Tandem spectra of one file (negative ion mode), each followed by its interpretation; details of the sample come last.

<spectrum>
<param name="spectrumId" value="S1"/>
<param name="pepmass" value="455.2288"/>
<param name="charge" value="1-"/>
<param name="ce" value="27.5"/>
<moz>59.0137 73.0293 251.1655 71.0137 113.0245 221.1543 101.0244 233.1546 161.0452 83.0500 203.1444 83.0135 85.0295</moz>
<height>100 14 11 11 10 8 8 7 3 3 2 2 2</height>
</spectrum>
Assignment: Best ion formula, uncertain: C23H35O9-.
Assigned peaks: 59.0137 = C2H3O2- | 71.0137 = C3H3O2- | 73.0293 = C3H5O2- | 101.0244 = C4H5O3- | 113.0245 = C5H5O3- | 221.1543 = C14H21O2- | 233.1546 = C15H21O2- | 251.1655 = C15H23O3-

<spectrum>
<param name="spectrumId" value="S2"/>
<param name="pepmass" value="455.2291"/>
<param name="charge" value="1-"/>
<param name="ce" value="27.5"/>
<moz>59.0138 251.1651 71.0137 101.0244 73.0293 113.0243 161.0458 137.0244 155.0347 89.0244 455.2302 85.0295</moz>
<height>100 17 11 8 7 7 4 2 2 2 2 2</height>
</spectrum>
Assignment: Best ion formula, uncertain: C23H35O9-.
Assigned peaks: 59.0138 = C2H3O2- | 71.0137 = C3H3O2- | 73.0293 = C3H5O2- | 101.0244 = C4H5O3- | 113.0243 = C5H5O3- | 161.0458 = C6H9O5- | 251.1651 = C15H23O3- | 455.2302 = C23H35O9- precursor

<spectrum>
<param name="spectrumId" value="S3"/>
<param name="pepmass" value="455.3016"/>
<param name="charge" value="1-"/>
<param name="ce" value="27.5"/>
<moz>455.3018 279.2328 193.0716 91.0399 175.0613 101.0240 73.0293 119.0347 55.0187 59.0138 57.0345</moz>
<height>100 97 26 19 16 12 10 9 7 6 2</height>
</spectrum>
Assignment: Best ion formula, uncertain: C25H43O7-.
Assigned peaks: 55.0187 = C3H3O- | 59.0138 = C2H3O2- | 73.0293 = C3H5O2- | 91.0399 = C3H7O3- | 101.0240 = C4H5O3- | 119.0347 = C4H7O4- | 175.0613 = C7H11O5- | 193.0716 = C7H13O6- | 279.2328 = C18H31O2- | 455.3018 = C25H43O7- precursor

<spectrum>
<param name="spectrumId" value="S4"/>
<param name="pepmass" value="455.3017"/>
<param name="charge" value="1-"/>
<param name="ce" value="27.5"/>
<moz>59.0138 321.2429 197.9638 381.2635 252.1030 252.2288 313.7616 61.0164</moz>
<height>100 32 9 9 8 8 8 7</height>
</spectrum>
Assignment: Composition C25H43O7-; not identified further.
Assigned peaks: 59.0138 = C2H3O2-

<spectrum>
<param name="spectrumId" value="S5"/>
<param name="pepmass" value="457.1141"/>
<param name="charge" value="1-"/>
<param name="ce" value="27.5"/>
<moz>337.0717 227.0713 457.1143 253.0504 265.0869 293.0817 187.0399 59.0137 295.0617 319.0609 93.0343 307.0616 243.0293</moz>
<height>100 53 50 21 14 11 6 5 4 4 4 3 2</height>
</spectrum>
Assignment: C23H21O10-; most likely C23H22O10 as [M-H]-. No structure assigned.
Assigned peaks: 59.0137 = C2H3O2- | 187.0399 = C11H7O3- | 227.0713 = C14H11O3- | 253.0504 = C15H9O4- | 265.0869 = C17H13O3- | 293.0817 = C18H13O4- | 337.0717 = C19H13O6- | 457.1143 = C23H21O10- precursor
Structure candidates for C23H22O10 [M-H]-, most likely first: 0.12 COc1ccc(C2OC(CO)C(O)C(O)C2O)cc1C#Cc1cc(C(=O)O)cc(C(=O)O)c1 | 0.88 none of these

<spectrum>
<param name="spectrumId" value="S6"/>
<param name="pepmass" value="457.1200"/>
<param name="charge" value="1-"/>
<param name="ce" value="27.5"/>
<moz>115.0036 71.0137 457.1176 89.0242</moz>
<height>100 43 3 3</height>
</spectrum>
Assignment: Composition C16H25O15-; not identified further.
Assigned peaks: 71.0137 = C3H3O2- | 115.0036 = C4H3O4- | 457.1176 = C16H25O15- precursor

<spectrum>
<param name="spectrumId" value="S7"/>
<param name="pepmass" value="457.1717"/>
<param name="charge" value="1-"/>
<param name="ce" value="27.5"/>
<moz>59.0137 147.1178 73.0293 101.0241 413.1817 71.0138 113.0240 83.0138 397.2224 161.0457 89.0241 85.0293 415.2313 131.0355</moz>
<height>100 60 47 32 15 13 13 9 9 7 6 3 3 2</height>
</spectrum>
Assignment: C21H29O11-; most likely C21H30O11 as [M-H]-. No structure assigned.
Assigned peaks: 59.0137 = C2H3O2- | 71.0138 = C3H3O2- | 73.0293 = C3H5O2- | 83.0138 = C4H3O2- | 89.0241 = C3H5O3- | 101.0241 = C4H5O3- | 113.0240 = C5H5O3- | 147.1178 = C11H15- | 161.0457 = C6H9O5- | 413.1817 = C20H29O9- (CO2 lost)

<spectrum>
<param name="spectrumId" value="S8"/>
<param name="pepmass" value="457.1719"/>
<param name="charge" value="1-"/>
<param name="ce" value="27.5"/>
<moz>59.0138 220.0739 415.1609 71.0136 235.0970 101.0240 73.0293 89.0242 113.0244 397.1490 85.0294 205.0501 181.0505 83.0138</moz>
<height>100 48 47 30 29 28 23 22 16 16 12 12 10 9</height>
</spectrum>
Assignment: Composition C21H29O11-; not identified further. Class: Organooxygen compounds.
Assigned peaks: 59.0138 = C2H3O2- | 71.0136 = C3H3O2- | 73.0293 = C3H5O2- | 83.0138 = C4H3O2- | 85.0294 = C4H5O2- | 89.0242 = C3H5O3- | 101.0240 = C4H5O3- | 113.0244 = C5H5O3- | 181.0505 = C9H9O4- | 205.0501 = C11H9O4- | 220.0739 = C12H12O4-• | 415.1609 = C19H27O10- (C2H2O lost)

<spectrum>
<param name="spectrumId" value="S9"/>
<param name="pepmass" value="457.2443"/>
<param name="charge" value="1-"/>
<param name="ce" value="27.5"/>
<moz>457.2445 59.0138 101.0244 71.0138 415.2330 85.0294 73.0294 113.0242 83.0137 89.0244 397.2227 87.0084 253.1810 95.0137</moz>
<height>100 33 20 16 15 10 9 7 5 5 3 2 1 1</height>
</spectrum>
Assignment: Best ion formula, uncertain: C23H37O9-.
Assigned peaks: 59.0138 = C2H3O2- | 71.0138 = C3H3O2- | 73.0294 = C3H5O2- | 83.0137 = C4H3O2- | 85.0294 = C4H5O2- | 87.0084 = C3H3O3- | 89.0244 = C3H5O3- | 101.0244 = C4H5O3- | 113.0242 = C5H5O3- | 253.1810 = C15H25O3- | 397.2227 = C21H33O7- (C2H4O2 lost) | 457.2445 = C23H37O9- precursor

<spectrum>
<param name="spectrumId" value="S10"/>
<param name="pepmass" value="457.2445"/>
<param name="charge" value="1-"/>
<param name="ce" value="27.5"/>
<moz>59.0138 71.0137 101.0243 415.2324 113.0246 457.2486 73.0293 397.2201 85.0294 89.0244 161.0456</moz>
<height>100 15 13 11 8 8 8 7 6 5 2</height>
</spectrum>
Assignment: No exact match. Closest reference: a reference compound, CC1=CC2C(CC1OC1OC(CO)C(O)C(O)C1O)C(C)CC(=O)C2C(C)C ([M+HCOO]- 443.2287), shifted by +14.0157 (+CH2). Ion C23H37O9-, neutral C22H36O7. Most simply one more CH2 (methylated form or homolog), position undetermined.
Assigned peaks: 59.0138 = C2H3O2- | 71.0137 = C3H3O2- | 73.0293 = C3H5O2- | 85.0294 = C4H5O2- | 89.0244 = C3H5O3- | 101.0243 = C4H5O3- | 113.0246 = C5H5O3- | 161.0456 = C6H9O5- | 457.2486 = C23H37O9- precursor

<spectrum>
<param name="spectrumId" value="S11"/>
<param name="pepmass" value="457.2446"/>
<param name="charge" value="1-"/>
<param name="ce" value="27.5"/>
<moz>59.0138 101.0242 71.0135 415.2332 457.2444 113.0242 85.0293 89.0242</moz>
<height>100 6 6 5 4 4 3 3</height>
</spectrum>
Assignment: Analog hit: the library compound | CC1=CC2C(CC1OC1OC(CO)C(O)C(O)C1O)C(C)CC(=O)C2C(C)C | [M+HCOO]- | delta +14.0157 | +CH2. Likely C22H36O7, observed as [M+HCOO]-. Probably one more CH2 (methylated form or homolog); the site is not known.
Assigned peaks: 59.0138 = C2H3O2- | 71.0135 = C3H3O2- | 85.0293 = C4H5O2- | 89.0242 = C3H5O3- | 101.0242 = C4H5O3- | 113.0242 = C5H5O3- | 457.2444 = C23H37O9- precursor

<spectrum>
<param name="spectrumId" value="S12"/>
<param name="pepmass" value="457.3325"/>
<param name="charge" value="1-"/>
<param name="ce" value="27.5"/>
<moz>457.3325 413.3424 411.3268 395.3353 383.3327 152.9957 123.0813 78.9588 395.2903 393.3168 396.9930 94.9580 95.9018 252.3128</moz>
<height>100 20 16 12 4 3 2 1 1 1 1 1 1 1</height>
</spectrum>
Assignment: Composition C29H45O4-; not identified further.
Assigned peaks: 123.0813 = C8H11O- | 383.3327 = C27H43O- (C2H2O3 lost) | 393.3168 = C28H41O- (CH2O2 + H2O lost) | 411.3268 = C28H43O2- (CH2O2 lost) | 413.3424 = C28H45O2- (CO2 lost) | 457.3325 = C29H45O4- precursor

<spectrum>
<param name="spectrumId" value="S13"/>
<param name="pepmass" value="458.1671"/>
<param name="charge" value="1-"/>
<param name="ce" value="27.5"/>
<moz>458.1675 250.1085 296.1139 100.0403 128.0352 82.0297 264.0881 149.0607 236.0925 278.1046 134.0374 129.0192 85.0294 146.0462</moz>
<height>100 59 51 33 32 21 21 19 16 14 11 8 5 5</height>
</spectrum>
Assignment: C20H28NO11-; most likely C20H29NO11 as [M-H]-. No structure assigned.
Assigned peaks: 82.0297 = C4H4NO- | 85.0294 = C4H5O2- | 100.0403 = C4H6NO2- | 128.0352 = C5H6NO3- | 129.0192 = C5H5O4- | 134.0374 = C8H6O2-• | 146.0462 = C5H8NO4- | 149.0607 = C9H9O2- | 236.0925 = C12H14NO4- | 250.1085 = C13H16NO4- | 264.0881 = C13H14NO5- | 278.1046 = C14H16NO5- | 296.1139 = C14H18NO6- | 458.1675 = C20H28NO11- precursor

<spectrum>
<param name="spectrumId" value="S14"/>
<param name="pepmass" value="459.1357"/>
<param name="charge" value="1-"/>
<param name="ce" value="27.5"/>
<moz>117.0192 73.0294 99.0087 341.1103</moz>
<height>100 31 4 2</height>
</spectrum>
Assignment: Best ion formula, uncertain: C16H27O15-.
Assigned peaks: 73.0294 = C3H5O2- | 99.0087 = C4H3O3- | 117.0192 = C4H5O4-

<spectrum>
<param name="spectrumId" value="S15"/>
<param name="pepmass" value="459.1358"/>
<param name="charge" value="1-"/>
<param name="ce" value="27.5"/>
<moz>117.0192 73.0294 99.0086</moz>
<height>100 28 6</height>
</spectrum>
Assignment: Best ion formula, uncertain: C16H27O15-.
Assigned peaks: 73.0294 = C3H5O2- | 99.0086 = C4H3O3- | 117.0192 = C4H5O4-

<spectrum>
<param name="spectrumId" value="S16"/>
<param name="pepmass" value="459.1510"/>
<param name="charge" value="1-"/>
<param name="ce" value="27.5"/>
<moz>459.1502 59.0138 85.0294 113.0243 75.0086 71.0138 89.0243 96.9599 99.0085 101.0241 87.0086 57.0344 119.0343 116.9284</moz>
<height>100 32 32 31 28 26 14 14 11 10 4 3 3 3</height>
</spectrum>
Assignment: C20H27O12-; most likely C20H28O12 as [M-H]-. No structure assigned. Class: Organooxygen compounds.
Assigned peaks: 57.0344 = C3H5O- | 59.0138 = C2H3O2- | 71.0138 = C3H3O2- | 75.0086 = C2H3O3- | 85.0294 = C4H5O2- | 87.0086 = C3H3O3- | 89.0243 = C3H5O3- | 99.0085 = C4H3O3- | 101.0241 = C4H5O3- | 113.0243 = C5H5O3- | 119.0343 = C4H7O4- | 459.1502 = C20H27O12- precursor

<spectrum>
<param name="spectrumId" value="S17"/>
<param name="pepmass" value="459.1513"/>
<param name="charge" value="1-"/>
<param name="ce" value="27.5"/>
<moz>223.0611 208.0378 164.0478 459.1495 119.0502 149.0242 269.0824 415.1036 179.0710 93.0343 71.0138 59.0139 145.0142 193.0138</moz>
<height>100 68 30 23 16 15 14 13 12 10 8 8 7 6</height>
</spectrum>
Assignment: C20H27O12-; most likely C20H28O12 as [M-H]-. No structure assigned.
Assigned peaks: 59.0139 = C2H3O2- | 71.0138 = C3H3O2- | 93.0343 = C6H5O- | 119.0502 = C8H7O- | 145.0142 = C5H5O5- | 149.0242 = C8H5O3- | 164.0478 = C9H8O3-• | 179.0710 = C10H11O3- | 193.0138 = C9H5O5- | 208.0378 = C10H8O5-• | 223.0611 = C11H11O5- | 459.1495 = C20H27O12- precursor
Structure candidates for C20H28O12 [M-H]-, most likely first: 0.07 COc1cc(C=CC(=O)OCC(O)COC2OC(CO)C(O)C(O)C2O)cc(OC)c1O (in silico) | 0.03 COc1cc(C=CC(=O)O)cc(OC)c1OC(CO)COC1OC(CO)C(O)C(O)C1O (in silico) | 0.90 none of these

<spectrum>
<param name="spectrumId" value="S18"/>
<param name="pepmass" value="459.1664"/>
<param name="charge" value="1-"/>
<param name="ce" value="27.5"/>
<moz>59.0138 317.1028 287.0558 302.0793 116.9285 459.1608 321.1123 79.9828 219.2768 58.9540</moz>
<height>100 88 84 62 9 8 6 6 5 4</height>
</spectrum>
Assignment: Best ion formula, uncertain: C24H27O9-.
Assigned peaks: 59.0138 = C2H3O2- | 287.0558 = C15H11O6- | 302.0793 = C16H14O6-• | 317.1028 = C17H17O6-
Structure candidates for C24H28O9 [M-H]-, most likely first: 0.26 6-Acetylpicropolin, CC(=O)OCC12C(OC(C)=O)C(=O)C(C)C3(CC(c4ccoc4)OC3=O)C1CCCC21CO1 | 0.04 Teucryeminone, CC(=O)OCC12C(=O)CC(C)C3(CC(c4ccoc4)OC3=O)C1CCC(OC(C)=O)C21CO1 | 0.70 none of these

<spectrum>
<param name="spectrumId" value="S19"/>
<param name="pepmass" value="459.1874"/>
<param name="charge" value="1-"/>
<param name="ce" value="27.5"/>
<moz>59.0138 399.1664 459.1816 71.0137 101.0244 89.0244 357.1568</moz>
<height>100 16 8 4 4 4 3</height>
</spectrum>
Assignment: Composition C21H31O11-; not identified further.
Assigned peaks: 59.0138 = C2H3O2- | 71.0137 = C3H3O2- | 89.0244 = C3H5O3- | 101.0244 = C4H5O3- | 399.1664 = C19H27O9- (C2H4O2 lost)

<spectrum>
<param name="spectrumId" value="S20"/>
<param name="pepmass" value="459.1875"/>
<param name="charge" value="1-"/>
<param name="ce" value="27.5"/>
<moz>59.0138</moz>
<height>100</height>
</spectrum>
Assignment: Composition C21H31O11-; not identified further.
Assigned peaks: 59.0138 = C2H3O2-

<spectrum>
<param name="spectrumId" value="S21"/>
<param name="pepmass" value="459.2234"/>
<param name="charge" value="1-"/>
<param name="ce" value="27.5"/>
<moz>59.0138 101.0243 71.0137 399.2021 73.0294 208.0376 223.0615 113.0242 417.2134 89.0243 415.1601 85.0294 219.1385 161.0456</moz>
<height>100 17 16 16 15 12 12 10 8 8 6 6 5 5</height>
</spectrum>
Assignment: Composition C22H35O10-; not identified further.
Assigned peaks: 59.0138 = C2H3O2- | 71.0137 = C3H3O2- | 73.0294 = C3H5O2- | 85.0294 = C4H5O2- | 89.0243 = C3H5O3- | 101.0243 = C4H5O3- | 113.0242 = C5H5O3- | 161.0456 = C6H9O5- | 208.0376 = C10H8O5-• | 219.1385 = C14H19O2- | 223.0615 = C11H11O5- | 399.2021 = C20H31O8- (C2H4O2 lost) | 417.2134 = C20H33O9- (C2H2O lost)

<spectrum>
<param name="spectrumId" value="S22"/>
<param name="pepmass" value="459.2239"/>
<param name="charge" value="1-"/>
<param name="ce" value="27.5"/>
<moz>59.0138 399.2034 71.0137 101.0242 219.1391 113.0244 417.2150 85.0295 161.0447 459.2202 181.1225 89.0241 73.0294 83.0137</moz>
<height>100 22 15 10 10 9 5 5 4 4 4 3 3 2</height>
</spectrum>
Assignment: Composition C22H35O10-; not identified further.
Assigned peaks: 59.0138 = C2H3O2- | 71.0137 = C3H3O2- | 85.0295 = C4H5O2- | 101.0242 = C4H5O3- | 113.0244 = C5H5O3- | 219.1391 = C14H19O2- | 399.2034 = C20H31O8- (C2H4O2 lost) | 417.2150 = C20H33O9- (C2H2O lost) | 459.2202 = C22H35O10- precursor

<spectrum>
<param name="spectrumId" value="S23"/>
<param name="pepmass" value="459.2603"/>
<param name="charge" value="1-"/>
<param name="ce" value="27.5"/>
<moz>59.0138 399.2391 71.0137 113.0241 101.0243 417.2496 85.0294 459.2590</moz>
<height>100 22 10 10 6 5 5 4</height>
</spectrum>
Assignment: Composition C23H39O9-; not identified further.
Assigned peaks: 59.0138 = C2H3O2- | 71.0137 = C3H3O2- | 85.0294 = C4H5O2- | 101.0243 = C4H5O3- | 113.0241 = C5H5O3- | 399.2391 = C21H35O7- (C2H4O2 lost) | 417.2496 = C21H37O8- (C2H2O lost) | 459.2590 = C23H39O9- precursor

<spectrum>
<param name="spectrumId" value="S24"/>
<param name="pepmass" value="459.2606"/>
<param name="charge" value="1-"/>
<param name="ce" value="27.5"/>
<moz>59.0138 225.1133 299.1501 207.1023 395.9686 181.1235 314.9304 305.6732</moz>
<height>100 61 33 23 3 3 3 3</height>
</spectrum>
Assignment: Precursor ion composition C23H39O9-; no structure assigned.
Assigned peaks: 59.0138 = C2H3O2- | 207.1023 = C12H15O3- | 225.1133 = C12H17O4- | 299.1501 = C15H23O6-

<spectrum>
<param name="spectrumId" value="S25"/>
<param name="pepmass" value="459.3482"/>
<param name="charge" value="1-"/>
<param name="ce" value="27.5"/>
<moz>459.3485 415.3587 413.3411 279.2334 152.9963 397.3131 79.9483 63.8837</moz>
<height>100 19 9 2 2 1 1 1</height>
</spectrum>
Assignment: Composition C29H47O4-; not identified further.
Assigned peaks: 279.2334 = C18H31O2- | 397.3131 = C27H41O2- (C2H6O2 lost) | 415.3587 = C28H47O2- (CO2 lost) | 459.3485 = C29H47O4- precursor

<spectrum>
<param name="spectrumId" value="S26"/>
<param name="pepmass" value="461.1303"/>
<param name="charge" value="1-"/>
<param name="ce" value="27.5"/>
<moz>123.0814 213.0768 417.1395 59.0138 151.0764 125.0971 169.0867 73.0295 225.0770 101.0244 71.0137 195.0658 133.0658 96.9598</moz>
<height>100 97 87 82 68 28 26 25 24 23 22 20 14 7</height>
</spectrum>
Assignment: Composition C19H25O13-; not identified further.
Assigned peaks: 59.0138 = C2H3O2- | 71.0137 = C3H3O2- | 73.0295 = C3H5O2- | 101.0244 = C4H5O3- | 123.0814 = C8H11O- | 125.0971 = C8H13O- | 133.0658 = C9H9O- | 151.0764 = C9H11O2- | 169.0867 = C9H13O3- | 195.0658 = C10H11O4- | 213.0768 = C10H13O5- | 225.0770 = C11H13O5- | 417.1395 = C18H25O11- (CO2 lost)

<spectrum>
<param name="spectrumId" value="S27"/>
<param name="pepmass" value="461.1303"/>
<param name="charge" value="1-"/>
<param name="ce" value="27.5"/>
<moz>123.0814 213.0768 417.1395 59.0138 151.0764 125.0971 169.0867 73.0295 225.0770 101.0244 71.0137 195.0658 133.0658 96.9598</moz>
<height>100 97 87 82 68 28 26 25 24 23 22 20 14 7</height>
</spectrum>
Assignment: Composition C19H25O13-; not identified further.
Assigned peaks: 59.0138 = C2H3O2- | 71.0137 = C3H3O2- | 73.0295 = C3H5O2- | 101.0244 = C4H5O3- | 123.0814 = C8H11O- | 125.0971 = C8H13O- | 133.0658 = C9H9O- | 151.0764 = C9H11O2- | 169.0867 = C9H13O3- | 195.0658 = C10H11O4- | 213.0768 = C10H13O5- | 225.0770 = C11H13O5- | 417.1395 = C18H25O11- (CO2 lost)

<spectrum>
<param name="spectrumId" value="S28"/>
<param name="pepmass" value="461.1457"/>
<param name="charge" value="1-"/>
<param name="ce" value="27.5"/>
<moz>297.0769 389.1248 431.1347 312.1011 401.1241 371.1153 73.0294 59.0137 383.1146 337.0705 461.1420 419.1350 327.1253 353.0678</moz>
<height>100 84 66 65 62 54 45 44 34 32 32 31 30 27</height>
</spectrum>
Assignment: Composition C23H25O10-; not identified further.
Assigned peaks: 59.0137 = C2H3O2- | 73.0294 = C3H5O2- | 297.0769 = C17H13O5- | 312.1011 = C18H16O5-• | 327.1253 = C19H19O5- | 371.1153 = C20H19O7- (C3H6O3 lost) | 383.1146 = C21H19O7- (C2H6O3 lost) | 389.1248 = C20H21O8- (C3H4O2 lost) | 401.1241 = C21H21O8- (C2H4O2 lost) | 419.1350 = C21H23O9- (C2H2O lost) | 431.1347 = C22H23O9- (CH2O lost) | 461.1420 = C23H25O10- precursor

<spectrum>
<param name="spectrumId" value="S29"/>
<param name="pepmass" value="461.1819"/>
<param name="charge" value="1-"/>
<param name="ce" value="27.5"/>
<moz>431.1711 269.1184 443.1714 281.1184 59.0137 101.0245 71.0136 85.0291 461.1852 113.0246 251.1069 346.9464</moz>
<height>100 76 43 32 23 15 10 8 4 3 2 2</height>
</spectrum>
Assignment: C24H29O9-; most likely C24H30O9 as [M-H]-. No structure assigned.
Assigned peaks: 59.0137 = C2H3O2- | 71.0136 = C3H3O2- | 85.0291 = C4H5O2- | 101.0245 = C4H5O3- | 269.1184 = C17H17O3- | 281.1184 = C18H17O3- | 431.1711 = C23H27O8- (CH2O lost) | 443.1714 = C24H27O8- (H2O lost) | 461.1852 = C24H29O9- precursor
Structure candidates for C24H30O9 [M-H]-, most likely first: 0.10 OCC1OC(OCCCc2ccc3c(c2)C(CO)C(c2ccc(O)cc2)O3)C(O)C(O)C1O (in silico) | 0.90 none of these

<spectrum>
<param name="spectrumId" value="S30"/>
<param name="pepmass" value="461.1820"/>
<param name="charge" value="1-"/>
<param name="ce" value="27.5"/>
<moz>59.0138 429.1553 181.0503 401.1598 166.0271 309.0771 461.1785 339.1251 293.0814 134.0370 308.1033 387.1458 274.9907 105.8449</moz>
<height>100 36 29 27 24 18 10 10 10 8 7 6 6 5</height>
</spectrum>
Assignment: Composition C24H29O9-; not identified further.
Assigned peaks: 59.0138 = C2H3O2- | 166.0271 = C8H6O4-• | 181.0503 = C9H9O4- | 339.1251 = C20H19O5- | 387.1458 = C21H23O7- (C3H6O2 lost) | 429.1553 = C23H25O8- (CH4O lost) | 461.1785 = C24H29O9- precursor

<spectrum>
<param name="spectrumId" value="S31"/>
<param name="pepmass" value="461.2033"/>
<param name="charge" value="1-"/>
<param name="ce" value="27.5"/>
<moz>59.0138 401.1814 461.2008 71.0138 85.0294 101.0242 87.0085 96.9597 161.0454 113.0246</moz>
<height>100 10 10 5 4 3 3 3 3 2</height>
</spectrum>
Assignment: Composition C21H33O11-; not identified further.
Assigned peaks: 59.0138 = C2H3O2- | 71.0138 = C3H3O2- | 401.1814 = C19H29O9- (C2H4O2 lost) | 461.2008 = C21H33O11- precursor

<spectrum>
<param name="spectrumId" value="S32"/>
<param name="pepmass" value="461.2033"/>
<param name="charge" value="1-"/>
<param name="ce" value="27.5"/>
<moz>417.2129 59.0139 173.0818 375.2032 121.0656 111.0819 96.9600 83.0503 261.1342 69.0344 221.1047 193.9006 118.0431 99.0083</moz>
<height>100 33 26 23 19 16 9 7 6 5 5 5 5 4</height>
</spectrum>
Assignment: Composition C21H33O11-; not identified further.
Assigned peaks: 59.0139 = C2H3O2- | 69.0344 = C4H5O- | 83.0503 = C5H7O- | 99.0083 = C4H3O3- | 111.0819 = C7H11O- | 121.0656 = C8H9O- | 173.0818 = C8H13O4- | 261.1342 = C12H21O6- | 375.2032 = C18H31O8- (C3H2O3 lost) | 417.2129 = C20H33O9- (CO2 lost)

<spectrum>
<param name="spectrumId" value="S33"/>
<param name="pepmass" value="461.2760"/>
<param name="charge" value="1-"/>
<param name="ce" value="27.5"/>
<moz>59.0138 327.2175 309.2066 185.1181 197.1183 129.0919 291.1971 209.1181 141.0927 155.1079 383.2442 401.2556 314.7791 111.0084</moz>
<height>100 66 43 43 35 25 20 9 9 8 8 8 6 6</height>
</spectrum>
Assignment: Best ion formula, uncertain: C23H41O9-.
Assigned peaks: 59.0138 = C2H3O2- | 111.0084 = C5H3O3- | 129.0919 = C7H13O2- | 141.0927 = C8H13O2- | 155.1079 = C9H15O2- | 185.1181 = C10H17O3- | 197.1183 = C11H17O3- | 209.1181 = C12H17O3- | 309.2066 = C18H29O4- | 327.2175 = C18H31O5- | 383.2442 = C21H35O6- (C2H6O3 lost) | 401.2556 = C21H37O7- (C2H4O2 lost)

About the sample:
Species named by the depositors: Selaginella moellendorffii
Mass spectrometer: Q Exactive
Title: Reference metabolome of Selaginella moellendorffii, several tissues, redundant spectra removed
